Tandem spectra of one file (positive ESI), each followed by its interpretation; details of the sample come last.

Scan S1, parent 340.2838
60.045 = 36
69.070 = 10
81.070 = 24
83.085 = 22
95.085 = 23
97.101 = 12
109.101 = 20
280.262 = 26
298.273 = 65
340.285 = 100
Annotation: Composition C20H38NO3+; not identified further. Confidence 1.00. Observed at 2.9 min.
Peak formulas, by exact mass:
340.285 C20H38NO3+ precursor
298.273 C18H36NO2+ (C2H2O lost)
280.262 C18H34NO+ (C2H4O2 lost)
109.101 C8H13+
97.101 C7H13+
95.085 C7H11+
83.085 C6H11+
81.070 C6H9+
69.070 C5H9+
60.045 C2H6NO+

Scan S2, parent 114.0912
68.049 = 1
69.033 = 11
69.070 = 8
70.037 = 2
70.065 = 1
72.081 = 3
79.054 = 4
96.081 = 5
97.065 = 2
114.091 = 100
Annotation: Composition C6H12NO+; not identified further. Confidence 1.00. Observed at 4.2 min.
Peak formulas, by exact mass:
114.091 C6H12NO+ precursor
97.065 C6H9O+ (NH3 lost)
96.081 C6H10N+ (H2O lost)
79.054 C6H7+ (H2O + NH3 lost)
72.081 C4H10N+ (C2H2O lost)
70.065 C4H8N+ (C2H4O lost)
69.070 C5H9+ (CH3NO lost)
69.033 C4H5O+ (C2H7N lost)
68.049 C4H6N+ (C2H6O lost)

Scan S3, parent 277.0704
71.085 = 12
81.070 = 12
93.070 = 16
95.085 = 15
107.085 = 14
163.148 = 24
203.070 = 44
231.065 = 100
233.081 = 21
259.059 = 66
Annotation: Likely formula C14H12O6 ([M+H]+, ion C14H13O6+). Confidence 0.95. Observed at 3.3 min.
Peak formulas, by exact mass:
259.059 C14H11O5+ (H2O lost)
233.081 C13H13O4+ (CO2 lost)
231.065 C13H11O4+ (CH2O2 lost)
203.070 C12H11O3+ (C2H2O3 lost)
93.070 C7H9+
81.070 C6H9+

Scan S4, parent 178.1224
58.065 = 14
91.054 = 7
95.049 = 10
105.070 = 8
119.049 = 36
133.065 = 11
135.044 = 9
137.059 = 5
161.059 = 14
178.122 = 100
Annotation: Composition C11H16NO+; not identified further. Confidence 0.96. Observed at 3.6 min.
Peak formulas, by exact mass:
178.122 C11H16NO+ precursor
133.065 C9H9O+ (C2H7N lost)
119.049 C8H7O+ (C3H9N lost)
105.070 C8H9+ (C3H7NO lost)
95.049 C6H7O+ (C5H9N lost)
91.054 C7H7+ (C4H9NO lost)
58.065 C3H8N+
Ranked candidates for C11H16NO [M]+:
(2-formylphenyl)methyl-trimethylazanium, C[N+](C)(C)Cc1ccccc1C=O (25%)
trimethyl(phenacyl)azanium, C[N+](C)(C)CC(=O)c1ccccc1 (4%)
(3-formylphenyl)methyl-trimethylazanium, C[N+](C)(C)Cc1cccc(C=O)c1 (3%)
none of these (68%)

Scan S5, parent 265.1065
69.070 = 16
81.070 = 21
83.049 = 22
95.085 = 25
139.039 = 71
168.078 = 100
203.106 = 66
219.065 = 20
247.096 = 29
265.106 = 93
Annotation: Composition C14H17O5+; not identified further. Confidence 1.00. Observed at 3.8 min.
Peak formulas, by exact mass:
265.106 C14H17O5+ precursor
247.096 C14H15O4+ (H2O lost)
219.065 C12H11O4+ (C2H6O lost)
203.106 C13H15O2+ (CH2O3 lost)
168.078 C9H12O3+•
139.039 C7H7O3+
95.085 C7H11+
83.049 C5H7O+
81.070 C6H9+
69.070 C5H9+

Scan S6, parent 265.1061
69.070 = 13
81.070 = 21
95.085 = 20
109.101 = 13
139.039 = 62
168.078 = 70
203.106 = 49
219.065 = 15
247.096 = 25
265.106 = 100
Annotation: Composition C14H17O5+; not identified further. Confidence 1.00. Observed at 3.3 min.
Peak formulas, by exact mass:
265.106 C14H17O5+ precursor
247.096 C14H15O4+ (H2O lost)
219.065 C12H11O4+ (C2H6O lost)
203.106 C13H15O2+ (CH2O3 lost)
168.078 C9H12O3+•
139.039 C7H7O3+
109.101 C8H13+
95.085 C7H11+
81.070 C6H9+
69.070 C5H9+

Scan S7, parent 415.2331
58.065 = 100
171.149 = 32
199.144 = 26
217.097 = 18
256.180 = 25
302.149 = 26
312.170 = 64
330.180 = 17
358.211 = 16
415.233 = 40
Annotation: Tentative: Tentoxin (C22H30N4O4, [M+H]+), CC(C)CC1NC(=O)C(C)N(C)C(=O)CNC(=O)C(=Cc2ccccc2)N(C)C1=O, or a close isomer. Class: Organic acids and derivatives / Carboxylic acids and derivatives. Observed at 4.6 min.
Peak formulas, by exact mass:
415.233 C22H31N4O4+ precursor
358.211 C20H28N3O3+ (C2H3NO lost)
330.180 C18H24N3O3+ (C4H7NO lost)
312.170 C18H22N3O2+
302.149 C16H20N3O3+
256.180 C16H22N3+
217.097 C12H13N2O2+
199.144 C10H19N2O2+
171.149 C9H19N2O+
58.065 C3H8N+

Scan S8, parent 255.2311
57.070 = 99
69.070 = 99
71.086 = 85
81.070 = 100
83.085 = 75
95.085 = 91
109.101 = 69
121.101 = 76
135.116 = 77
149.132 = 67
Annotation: Composition C16H31O2+; not identified further. Likely class: Fatty Acyls. Confidence 1.00. Observed at 1.6 min.
Peak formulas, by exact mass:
135.116 C10H15+
121.101 C9H13+
109.101 C8H13+
95.085 C7H11+
83.085 C6H11+
81.070 C6H9+
71.086 C5H11+
69.070 C5H9+
57.070 C4H9+

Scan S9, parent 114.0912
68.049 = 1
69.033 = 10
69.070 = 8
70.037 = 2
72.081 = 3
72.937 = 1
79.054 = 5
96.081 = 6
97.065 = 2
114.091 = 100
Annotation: Composition C6H12NO+; not identified further. Confidence 1.00. Observed at 3.8 min.
Peak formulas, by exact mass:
114.091 C6H12NO+ precursor
97.065 C6H9O+ (NH3 lost)
96.081 C6H10N+ (H2O lost)
79.054 C6H7+ (H2O + NH3 lost)
72.081 C4H10N+ (C2H2O lost)
69.070 C5H9+ (CH3NO lost)
69.033 C4H5O+ (C2H7N lost)
68.049 C4H6N+ (C2H6O lost)

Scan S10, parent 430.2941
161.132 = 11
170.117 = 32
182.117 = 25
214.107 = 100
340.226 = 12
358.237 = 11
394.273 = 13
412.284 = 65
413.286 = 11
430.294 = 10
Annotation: C26H39NO4, [M+H]+, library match (level 2). SMILES CCC(C)c1c(O)c(C(=O)C2C3C(C)CC(C)CC3C=CC2C2(C)OC2C)c(O)n1C. Observed at 1.1 min.
Peak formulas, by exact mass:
430.294 C26H40NO4+ precursor
412.284 C26H38NO3+ (H2O lost)
394.273 C26H36NO2+ (2 H2O lost)
358.237 C22H32NO3+ (C4H8O lost)
340.226 C22H30NO2+ (C4H10O2 lost)
214.107 C10H16NO4+
182.117 C10H16NO2+
170.117 C9H16NO2+
161.132 C12H17+

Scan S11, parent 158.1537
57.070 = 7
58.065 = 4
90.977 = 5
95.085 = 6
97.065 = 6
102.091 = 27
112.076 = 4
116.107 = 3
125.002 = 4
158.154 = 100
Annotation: Likely formula C9H19NO ([M+H]+, ion C9H20NO+). Confidence 0.91. Observed at 5.0 min.
Peak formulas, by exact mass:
158.154 C9H20NO+ precursor
116.107 C6H14NO+ (C3H6 lost)
102.091 C5H12NO+ (C4H8 lost)
95.085 C7H11+ (C2H9NO lost)
58.065 C3H8N+
57.070 C4H9+

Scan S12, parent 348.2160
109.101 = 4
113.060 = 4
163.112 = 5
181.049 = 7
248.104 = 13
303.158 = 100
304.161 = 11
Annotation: Composition C20H30NO4+; not identified further. Confidence 0.96. Observed at 5.6 min.
Peak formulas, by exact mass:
303.158 C18H23O4+ (C2H7N lost)
248.104 C14H16O4+•
181.049 C9H9O4+
163.112 C11H15O+
113.060 C6H9O2+
109.101 C8H13+

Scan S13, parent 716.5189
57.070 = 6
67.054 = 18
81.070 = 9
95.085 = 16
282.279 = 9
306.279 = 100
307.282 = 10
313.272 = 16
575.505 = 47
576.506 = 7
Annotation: Level 3: PE 34:2 | C39H74NO8P | [M+H]+. Observed at 5.8 min.
Peak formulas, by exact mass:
313.272 C19H37O3+
306.279 C20H36NO+
282.279 C18H36NO+
95.085 C7H11+
81.070 C6H9+
67.054 C5H7+
57.070 C4H9+

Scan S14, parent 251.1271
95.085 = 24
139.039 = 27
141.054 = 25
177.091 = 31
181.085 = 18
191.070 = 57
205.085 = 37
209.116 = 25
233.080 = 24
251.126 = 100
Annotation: Likely formula C14H18O4 ([M+H]+, ion C14H19O4+). Confidence 0.84. Observed at 3.0 min.
Peak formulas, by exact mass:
251.126 C14H19O4+ precursor
209.116 C12H17O3+ (C2H2O lost)
205.085 C12H13O3+ (C2H6O lost)
191.070 C11H11O3+ (C3H8O lost)
181.085 C10H13O3+ (C4H6O lost)
177.091 C11H13O2+ (C3H6O2 lost)
141.054 C7H9O3+
139.039 C7H7O3+
95.085 C7H11+

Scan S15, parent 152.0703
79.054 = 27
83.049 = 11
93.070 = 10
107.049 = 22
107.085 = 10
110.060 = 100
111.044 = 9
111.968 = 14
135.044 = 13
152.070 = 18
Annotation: Composition C8H10NO2+; not identified further. Confidence 1.00. Observed at 1.3 min.
Peak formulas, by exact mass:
152.070 C8H10NO2+ precursor
135.044 C8H7O2+ (NH3 lost)
111.044 C6H7O2+ (C2H3N lost)
110.060 C6H8NO+ (C2H2O lost)
107.049 C7H7O+ (CH3NO lost)
93.070 C7H9+ (CHNO2 lost)
83.049 C5H7O+ (C3H3NO lost)
79.054 C6H7+ (C2H3NO2 lost)

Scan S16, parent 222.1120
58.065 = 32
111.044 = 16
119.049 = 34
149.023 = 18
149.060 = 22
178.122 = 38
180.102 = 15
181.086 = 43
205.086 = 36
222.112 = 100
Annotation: Composition C12H16NO3+; not identified further. Confidence 1.00. Observed at 2.4 min.
Peak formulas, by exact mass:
222.112 C12H16NO3+ precursor
205.086 C12H13O3+ (NH3 lost)
181.086 C10H13O3+ (C2H3N lost)
180.102 C10H14NO2+ (C2H2O lost)
178.122 C11H16NO+ (CO2 lost)
149.060 C9H9O2+ (C3H7NO lost)
149.023 C8H5O3+ (C4H11N lost)
119.049 C8H7O+
111.044 C6H7O2+

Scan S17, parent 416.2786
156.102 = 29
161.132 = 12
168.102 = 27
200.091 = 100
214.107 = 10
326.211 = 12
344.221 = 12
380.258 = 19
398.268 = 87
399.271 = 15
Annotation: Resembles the [M+H]+ spectrum of a known compound (CCC(C)c1c(O)c(C(=O)C2C3C(C)CC(C)CC3C=CC2C2(C)OC2C)c(O)n1C, m/z 430.2952); the precursor differs by -CH2. (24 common, 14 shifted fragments) Ion C25H38NO4+, neutral C25H37NO4. Probably one CH2 fewer (demethylated form or lower homolog); the site is not known. Observed at 6.1 min.
Peak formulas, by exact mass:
398.268 C25H36NO3+ (H2O lost)
380.258 C25H34NO2+ (2 H2O lost)
344.221 C21H30NO3+ (C4H8O lost)
326.211 C21H28NO2+ (C4H10O2 lost)
214.107 C10H16NO4+
200.091 C9H14NO4+
168.102 C9H14NO2+
161.132 C12H17+
156.102 C8H14NO2+

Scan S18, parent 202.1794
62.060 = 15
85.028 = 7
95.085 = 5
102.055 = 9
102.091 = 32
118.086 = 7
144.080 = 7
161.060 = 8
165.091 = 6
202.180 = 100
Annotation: Composition C11H24NO2+; not identified further. Confidence 0.96. Observed at 6.0 min.
Peak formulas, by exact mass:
202.180 C11H24NO2+ precursor
118.086 C5H12NO2+ (C6H12 lost)
102.091 C5H12NO+
102.055 C4H8NO2+
95.085 C7H11+
85.028 C4H5O2+
62.060 C2H8NO+
Ranked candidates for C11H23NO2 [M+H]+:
4-Hydroxy-1-(2-hydroxyethyl)-2,2,6,6-tetramethylpiperidine, CC1(C)CC(O)CC(C)(C)N1CCO (23%)
none of these (77%)

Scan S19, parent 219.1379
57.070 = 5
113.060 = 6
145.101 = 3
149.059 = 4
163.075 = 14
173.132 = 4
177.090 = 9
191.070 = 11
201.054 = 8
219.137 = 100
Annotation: Composition C14H19O2+; not identified further. Confidence 0.93. Observed at 5.2 min.
Peak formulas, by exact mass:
219.137 C14H19O2+ precursor
177.090 C11H13O2+ (C3H6 lost)
173.132 C13H17+ (CH2O2 lost)
163.075 C10H11O2+ (C4H8 lost)
149.059 C9H9O2+ (C5H10 lost)
145.101 C11H13+ (C3H6O2 lost)
113.060 C6H9O2+
57.070 C4H9+

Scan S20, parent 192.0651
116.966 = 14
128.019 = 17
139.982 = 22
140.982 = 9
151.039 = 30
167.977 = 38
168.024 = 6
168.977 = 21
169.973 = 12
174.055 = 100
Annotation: Composition C10H10NO3+; not identified further. Confidence 0.96. Observed at 2.9 min.
Peak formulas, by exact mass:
174.055 C10H8NO2+ (H2O lost)
151.039 C8H7O3+ (C2H3N lost)

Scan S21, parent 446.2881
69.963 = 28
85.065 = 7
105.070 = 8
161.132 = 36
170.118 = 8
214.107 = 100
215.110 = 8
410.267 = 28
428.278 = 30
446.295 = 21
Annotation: Likely formula C26H39NO5 ([M+H]+, ion C26H40NO5+). Confidence 0.93. Observed at 5.3 min.
Peak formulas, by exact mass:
446.295 C26H40NO5+ precursor
428.278 C26H38NO4+ (H2O lost)
410.267 C26H36NO3+ (2 H2O lost)
214.107 C10H16NO4+
170.118 C9H16NO2+
161.132 C12H17+
105.070 C8H9+
85.065 C5H9O+

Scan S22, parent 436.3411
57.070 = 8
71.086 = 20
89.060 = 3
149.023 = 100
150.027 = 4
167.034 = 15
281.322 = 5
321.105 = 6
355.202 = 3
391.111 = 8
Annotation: Likely formula C26H42O4 ([M+NH4]+, ion C26H46NO4+). Likely class: Benzene and substituted derivatives. Confidence 0.91. Observed at 1.8 min.
Peak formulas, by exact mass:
167.034 C8H7O4+
149.023 C8H5O3+
71.086 C5H11+
57.070 C4H9+
Ranked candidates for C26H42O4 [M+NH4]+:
Dinonyl phthalate, CCCCCCCCCOC(=O)c1ccccc1C(=O)OCCCCCCCCC (11%)
Octyl decyl phthalate, CCCCCCCCCCOC(=O)c1ccccc1C(=O)OCCCCCCCC (5%)
1-O-heptyl 2-O-undecyl benzene-1,2-dicarboxylate, CCCCCCCCCCCOC(=O)c1ccccc1C(=O)OCCCCCCC (4%)
bis(2-ethylheptyl) benzene-1,2-dicarboxylate, CCCCCC(CC)COC(=O)c1ccccc1C(=O)OCC(CC)CCCCC (3%)
none of these (77%)

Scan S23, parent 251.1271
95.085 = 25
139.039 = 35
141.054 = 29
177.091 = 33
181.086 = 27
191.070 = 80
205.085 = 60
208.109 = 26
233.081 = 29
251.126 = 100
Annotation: Likely formula C14H18O4 ([M+H]+, ion C14H19O4+). Confidence 0.85. Observed at 2.5 min.
Peak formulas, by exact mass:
251.126 C14H19O4+ precursor
208.109 C12H16O3+•
205.085 C12H13O3+ (C2H6O lost)
191.070 C11H11O3+ (C3H8O lost)
181.086 C10H13O3+ (C4H6O lost)
177.091 C11H13O2+ (C3H6O2 lost)
141.054 C7H9O3+
139.039 C7H7O3+
95.085 C7H11+

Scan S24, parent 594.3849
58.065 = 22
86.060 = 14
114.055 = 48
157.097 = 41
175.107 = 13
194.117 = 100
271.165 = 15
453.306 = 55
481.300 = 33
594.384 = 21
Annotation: Likely formula C30H51N5O7 ([M+H]+, ion C30H52N5O7+). Likely class: Peptidomimetics. Confidence 0.99. Observed at 5.5 min.
Peak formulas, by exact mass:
594.384 C30H52N5O7+ precursor
481.300 C24H41N4O6+
453.306 C23H41N4O5+
271.165 C13H23N2O4+
194.117 C11H16NO2+
175.107 C7H15N2O3+
157.097 C7H13N2O2+
114.055 C5H8NO2+
86.060 C4H8NO+
58.065 C3H8N+
Ranked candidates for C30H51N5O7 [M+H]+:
Destruxin B, CCC(C)C1N=C(O)C2CCCN2C(=O)C(CC(C)C)OC(=O)CCN=C(O)C(C)N(C)C(=O)C(C(C)C)N(C)C1=O (30%)
Bursaphelocide-B, CCC(C)C1N=C(O)C2CCCN2C(=O)C(C(C)CC)OC(=O)CCN=C(O)C(C)N(C)C(=O)C(C(C)C)N(C)C1=O (5%)
CCC(C)C1OC(=O)CCNC(=O)C(C)N(C)C(=O)C(C(C)C)N(C)C(=O)C(CC(C)C)NC(=O)C2CCCN2C1=O (3%)
none of these (62%)

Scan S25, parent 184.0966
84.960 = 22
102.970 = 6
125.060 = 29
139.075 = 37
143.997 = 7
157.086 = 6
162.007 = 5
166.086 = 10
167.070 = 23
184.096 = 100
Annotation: Likely formula C9H13NO3 ([M+H]+, ion C9H14NO3+). Confidence 0.90. Observed at 1.5 min.
Peak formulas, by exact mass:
184.096 C9H14NO3+ precursor
167.070 C9H11O3+ (NH3 lost)
166.086 C9H12NO2+ (H2O lost)
157.086 C8H13O3+ (HCN lost)
139.075 C8H11O2+ (CH3NO lost)
125.060 C7H9O2+ (C2H5NO lost)
Ranked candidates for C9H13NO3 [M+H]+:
3-Aipta, CC(=O)C1=C(O)C(C(C)C)NC1=O (19%)
none of these (81%)

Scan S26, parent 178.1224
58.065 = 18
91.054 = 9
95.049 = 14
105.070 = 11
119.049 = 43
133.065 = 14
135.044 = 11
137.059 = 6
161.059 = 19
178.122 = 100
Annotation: Composition C11H16NO+; not identified further. Confidence 0.96. Observed at 3.3 min.
Peak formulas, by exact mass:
178.122 C11H16NO+ precursor
133.065 C9H9O+ (C2H7N lost)
119.049 C8H7O+ (C3H9N lost)
105.070 C8H9+ (C3H7NO lost)
95.049 C6H7O+ (C5H9N lost)
91.054 C7H7+ (C4H9NO lost)
58.065 C3H8N+
Ranked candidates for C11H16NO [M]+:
(2-formylphenyl)methyl-trimethylazanium, C[N+](C)(C)Cc1ccccc1C=O (25%)
trimethyl(phenacyl)azanium, C[N+](C)(C)CC(=O)c1ccccc1 (4%)
(3-formylphenyl)methyl-trimethylazanium, C[N+](C)(C)Cc1cccc(C=O)c1 (3%)
none of these (68%)

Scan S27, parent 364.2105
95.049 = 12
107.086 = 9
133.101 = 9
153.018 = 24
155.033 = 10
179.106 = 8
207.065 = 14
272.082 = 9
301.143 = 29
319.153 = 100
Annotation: Composition C20H30NO5+; not identified further. Confidence 0.98. Observed at 3.7 min.
Peak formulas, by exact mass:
319.153 C18H23O5+ (C2H7N lost)
301.143 C18H21O4+ (C2H9NO lost)
207.065 C11H11O4+
179.106 C11H15O2+
155.033 C7H7O4+
153.018 C7H5O4+
133.101 C10H13+
107.086 C8H11+
95.049 C6H7O+

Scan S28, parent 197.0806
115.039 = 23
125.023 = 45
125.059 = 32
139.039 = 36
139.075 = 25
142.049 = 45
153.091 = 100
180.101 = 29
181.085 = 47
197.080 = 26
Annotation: Composition C10H13O4+; not identified further. Confidence 0.99. Observed at 4.0 min.
Peak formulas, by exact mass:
197.080 C10H13O4+ precursor
153.091 C9H13O2+ (CO2 lost)
139.075 C8H11O2+ (C2H2O2 lost)
139.039 C7H7O3+ (C3H6O lost)
125.059 C7H9O2+ (C3H4O2 lost)
125.023 C6H5O3+ (C4H8O lost)
115.039 C5H7O3+ (C5H6O lost)

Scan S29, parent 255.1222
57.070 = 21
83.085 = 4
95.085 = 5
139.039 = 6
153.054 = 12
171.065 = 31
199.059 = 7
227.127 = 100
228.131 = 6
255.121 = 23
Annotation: Best ion formula, uncertain: C13H19O5+. Confidence 0.78. Observed at 4.0 min.
Peak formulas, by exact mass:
255.121 C13H19O5+ precursor
227.127 C12H19O4+ (CO lost)
199.059 C9H11O5+ (C4H8 lost)
171.065 C8H11O4+ (C5H8O lost)
153.054 C8H9O3+
139.039 C7H7O3+
95.085 C7H11+
83.085 C6H11+
57.070 C4H9+

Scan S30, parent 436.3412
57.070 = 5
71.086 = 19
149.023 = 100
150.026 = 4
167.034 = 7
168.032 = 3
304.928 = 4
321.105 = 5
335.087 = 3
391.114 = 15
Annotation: Likely formula C26H42O4 ([M+NH4]+, ion C26H46NO4+). Likely class: Benzene and substituted derivatives. Confidence 0.91. Observed at 1.2 min.
Peak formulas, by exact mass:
167.034 C8H7O4+
149.023 C8H5O3+
71.086 C5H11+
57.070 C4H9+
Ranked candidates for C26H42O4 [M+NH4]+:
Dinonyl phthalate, CCCCCCCCCOC(=O)c1ccccc1C(=O)OCCCCCCCCC (11%)
Octyl decyl phthalate, CCCCCCCCCCOC(=O)c1ccccc1C(=O)OCCCCCCCC (5%)
1-O-heptyl 2-O-undecyl benzene-1,2-dicarboxylate, CCCCCCCCCCCOC(=O)c1ccccc1C(=O)OCCCCCCC (4%)
bis(2-ethylheptyl) benzene-1,2-dicarboxylate, CCCCCC(CC)COC(=O)c1ccccc1C(=O)OCC(CC)CCCCC (3%)
none of these (77%)

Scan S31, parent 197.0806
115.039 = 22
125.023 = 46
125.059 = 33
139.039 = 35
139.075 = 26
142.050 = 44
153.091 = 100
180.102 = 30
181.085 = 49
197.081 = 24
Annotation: Composition C10H13O4+; not identified further. Confidence 0.99. Observed at 1.5 min.
Peak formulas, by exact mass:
197.081 C10H13O4+ precursor
153.091 C9H13O2+ (CO2 lost)
139.075 C8H11O2+ (C2H2O2 lost)
139.039 C7H7O3+ (C3H6O lost)
125.059 C7H9O2+ (C3H4O2 lost)
125.023 C6H5O3+ (C4H8O lost)
115.039 C5H7O3+ (C5H6O lost)

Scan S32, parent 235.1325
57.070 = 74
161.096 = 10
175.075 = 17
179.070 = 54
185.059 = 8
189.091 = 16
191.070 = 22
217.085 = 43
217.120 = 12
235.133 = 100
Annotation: Composition C14H19O3+; not identified further. Confidence 1.00. Observed at 5.5 min.
Peak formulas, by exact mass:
235.133 C14H19O3+ precursor
191.070 C11H11O3+ (C3H8 lost)
189.091 C12H13O2+ (C2H6O lost)
179.070 C10H11O3+ (C4H8 lost)
175.075 C11H11O2+ (C3H8O lost)
161.096 C11H13O+ (C3H6O2 lost)
57.070 C4H9+
Ranked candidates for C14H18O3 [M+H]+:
Stiripentol, CC(C)(C)C(O)C=Cc1ccc2c(c1)OCO2 (15%)
none of these (85%)

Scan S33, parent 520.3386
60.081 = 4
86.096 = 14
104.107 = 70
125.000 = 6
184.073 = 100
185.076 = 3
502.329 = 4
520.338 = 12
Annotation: LPC 18:2, C26H50NO7P, [M+H]+; lysophosphatidylcholine by its class-specific fragments. Observed at 6.2 min.
Peak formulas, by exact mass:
520.338 C26H51NO7P+ precursor
184.073 C5H15NO4P+
125.000 C2H6O4P+
104.107 C5H14NO+
86.096 C5H12N+
60.081 C3H10N+

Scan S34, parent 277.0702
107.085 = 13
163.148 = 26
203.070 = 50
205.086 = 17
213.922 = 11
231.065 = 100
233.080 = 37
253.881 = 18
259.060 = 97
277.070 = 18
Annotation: Likely formula C14H12O6 ([M+H]+, ion C14H13O6+). Confidence 0.95. Observed at 1.3 min.
Peak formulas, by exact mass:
277.070 C14H13O6+ precursor
259.060 C14H11O5+ (H2O lost)
233.080 C13H13O4+ (CO2 lost)
231.065 C13H11O4+ (CH2O2 lost)
205.086 C12H13O3+ (C2O3 lost)
203.070 C12H11O3+ (C2H2O3 lost)

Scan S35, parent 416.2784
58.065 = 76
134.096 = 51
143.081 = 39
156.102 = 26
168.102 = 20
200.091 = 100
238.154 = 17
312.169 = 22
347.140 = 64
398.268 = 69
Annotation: Likely formula C25H37NO4 ([M+H]+, ion C25H38NO4+). Confidence 0.96. Observed at 4.7 min.
Peak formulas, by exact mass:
398.268 C25H36NO3+ (H2O lost)
200.091 C9H14NO4+
168.102 C9H14NO2+
156.102 C8H14NO2+
134.096 C9H12N+
58.065 C3H8N+
Ranked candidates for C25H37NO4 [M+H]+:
CC1CC(C)C2C(C=CC(C3(C)OC3C)C2C(=O)C2=C(O)C(C(C)C)N(C)C2=O)C1 (27%)
none of these (73%)

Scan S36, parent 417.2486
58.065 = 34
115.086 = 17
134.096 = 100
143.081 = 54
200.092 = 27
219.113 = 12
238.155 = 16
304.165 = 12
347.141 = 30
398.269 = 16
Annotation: Likely formula C22H32N4O4 ([M+H]+, ion C22H33N4O4+). Likely class: Carboxylic acids and derivatives. Confidence 0.95. Observed at 4.6 min.
Peak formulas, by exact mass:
304.165 C16H22N3O3+
238.155 C12H20N3O2+
219.113 C12H15N2O2+
200.092 C9H14NO4+
143.081 C6H11N2O2+
134.096 C9H12N+
115.086 C5H11N2O+
58.065 C3H8N+
Ranked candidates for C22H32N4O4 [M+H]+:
CC(C)CC1N=C(O)C(C)N(C)C(=O)CN=C(O)C(Cc2ccccc2)N(C)C1=O (11%)
none of these (89%)

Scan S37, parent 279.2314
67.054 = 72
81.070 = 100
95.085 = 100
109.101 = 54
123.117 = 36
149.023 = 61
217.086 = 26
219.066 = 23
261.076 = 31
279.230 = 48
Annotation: Level 4: C18H31O2+. Observed at 3.7 min.
Peak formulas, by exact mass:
279.230 C18H31O2+ precursor
123.117 C9H15+
109.101 C8H13+
95.085 C7H11+
81.070 C6H9+
67.054 C5H7+

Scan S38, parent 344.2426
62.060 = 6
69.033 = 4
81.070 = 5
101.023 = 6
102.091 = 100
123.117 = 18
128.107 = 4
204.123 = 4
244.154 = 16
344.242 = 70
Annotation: Composition C18H34NO5+; not identified further. Likely class: Fatty Acyls. Confidence 0.99. Observed at 3.3 min.
Peak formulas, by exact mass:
344.242 C18H34NO5+ precursor
244.154 C12H22NO4+
204.123 C9H18NO4+
128.107 C7H14NO+
123.117 C9H15+
102.091 C5H12NO+
101.023 C4H5O3+
81.070 C6H9+
69.033 C4H5O+
62.060 C2H8NO+

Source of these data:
MS platform: Q Exactive
Run type: pooled QC
Method: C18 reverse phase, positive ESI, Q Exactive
Title: Chemical and Genetic Fungal Diversity
